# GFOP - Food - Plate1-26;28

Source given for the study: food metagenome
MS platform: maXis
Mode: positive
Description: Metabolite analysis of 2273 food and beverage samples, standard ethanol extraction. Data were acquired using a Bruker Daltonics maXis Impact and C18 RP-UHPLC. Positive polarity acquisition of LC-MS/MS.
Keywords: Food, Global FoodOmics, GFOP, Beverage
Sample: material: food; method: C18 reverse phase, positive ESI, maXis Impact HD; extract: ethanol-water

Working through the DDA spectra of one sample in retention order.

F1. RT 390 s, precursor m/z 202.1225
131.071	6
145.088	19	C10H11N+•
146.096	9	C10H12N+ (C3H4O lost)
159.067	5
173.083	4
174.091	100	C11H12NO+ (C2H4 lost)
175.095	11
202.122	15	C13H16NO+ precursor
-> Ion formula C13H16NO+; adduct and structure open. (p = 1.00)

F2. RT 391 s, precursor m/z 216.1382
145.087	12
159.105	8
173.084	9
174.091	100	C11H12NO+ (C3H6 lost)
175.094	11
187.102	5
188.107	44	C12H14NO+ (C2H4 lost)
202.123	61	C13H16NO+ (CH2 lost)
203.129	6
216.139	10	C14H18NO+ precursor
-> Best ion formula, uncertain: C14H18NO+. (p = 0.88)

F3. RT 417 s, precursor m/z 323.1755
241.146	4
279.112	100	C17H15N2O2+ (C3H8 lost)
280.113	17
294.135	5
295.146	8	C18H19N2O2+ (C2H4 lost)
308.153	29	C19H20N2O2+•
309.150	8
323.177	15	C20H23N2O2+ precursor
-> Ion formula C20H23N2O2+; adduct and structure open. (p = 0.99).
Structure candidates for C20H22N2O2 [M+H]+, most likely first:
  7-(diethylamino)-3-[4-(methylamino)phenyl]chromen-2-one, CCN(CC)c1ccc2cc(-c3ccc(NC)cc3)c(=O)oc2c1 (0.07)
  3-(4-aminophenyl)-7-(diethylamino)-4-methylchromen-2-one, CCN(CC)c1ccc2c(C)c(-c3ccc(N)cc3)c(=O)oc2c1 (0.06)
  not listed (0.87)

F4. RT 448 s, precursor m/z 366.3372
81.071	6
95.085	9	C7H11+
109.101	6	C8H13+
307.264	100	C20H35O2+ (C3H9N lost)
308.267	19
366.337	12	C23H44NO2+ precursor
-> Likely formula C23H44NO2 ([M]+, ion C23H44NO2+). (p = 0.90)

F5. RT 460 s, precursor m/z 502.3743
89.060	32
121.065	50	C8H9O+
133.086	47
165.090	41	C10H13O2+
209.120	21	C15H15N+•
214.126	23
247.206	100	C17H27O+
291.231	64
292.239	23	C19H32O2+•
359.204	43	C18H31O7+
-> Ion formula C27H52NO7+; adduct and structure open. Likely class: Benzene and substituted derivatives. (p = 1.00)

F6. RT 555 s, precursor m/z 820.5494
146.982	21	C2H5NaO4P+
184.073	83
637.482	100
638.485	34
761.475	80	C41H71NaO9P+ (C3H9N lost)
762.480	33
763.480	9
817.567	22
818.582	11
820.549	83	C44H80NNaO9P+ precursor
-> Likely formula C44H80NO9P ([M+Na]+, ion C44H80NNaO9P+). (p = 0.94)

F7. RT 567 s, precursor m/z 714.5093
184.072	5
239.238	7	C16H31O+
243.210	4
261.220	8	C18H29O+
304.264	7	C20H34NO+
317.246	11	C21H33O2+
573.489	100	C37H65O4+
574.492	36
575.500	27	C37H67O4+
576.508	6
-> Ion formula C39H73NO8P+; adduct and structure open. Likely class: Glycerophospholipids. (p = 1.00)

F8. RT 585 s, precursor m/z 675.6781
128.107	4	C7H14NO+
135.118	5	C10H15+
142.124	4
149.133	5	C11H17+
303.306	11	C22H39+
321.316	24	C22H41O+
322.321	4
338.342	100	C22H44NO+
339.345	23
340.351	5
-> Ion formula C44H87N2O2+; adduct and structure open. (p = 0.99)

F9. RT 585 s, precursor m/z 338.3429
83.086	96	C6H11+
95.086	65	C7H11+
97.101	100	C7H13+
107.086	63	C8H11+
111.081	63	C7H11O+
114.092	70	C6H12NO+
121.101	82	C9H13+
135.117	92	C10H15+
149.132	81	C11H17+
338.343	89	C22H44NO+ precursor
-> Ion formula C22H44NO+; adduct and structure open. (p = 1.00)

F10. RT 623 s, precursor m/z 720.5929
184.074	100	C5H15NO4P+
282.280	11	C18H36NO+
309.280	8	C20H37O2+
310.309	4
576.507	4
577.518	4
603.535	5	C39H71O4+
718.484	22
718.991	21
720.594	7	C40H83NO7P+ precursor
-> Level 3: PC O-32:0 | C40H82NO7P | [M+H]+.

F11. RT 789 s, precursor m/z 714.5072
158.960	6
184.074	13	C5H15NO4P+
226.953	28
242.927	7
371.827	6
573.488	100	C37H65O4+
574.492	39
575.500	15	C37H67O4+
577.513	9
597.495	8
-> Ion formula C39H73NO8P+; adduct and structure open. Likely class: Glycerophospholipids. (p = 0.99)
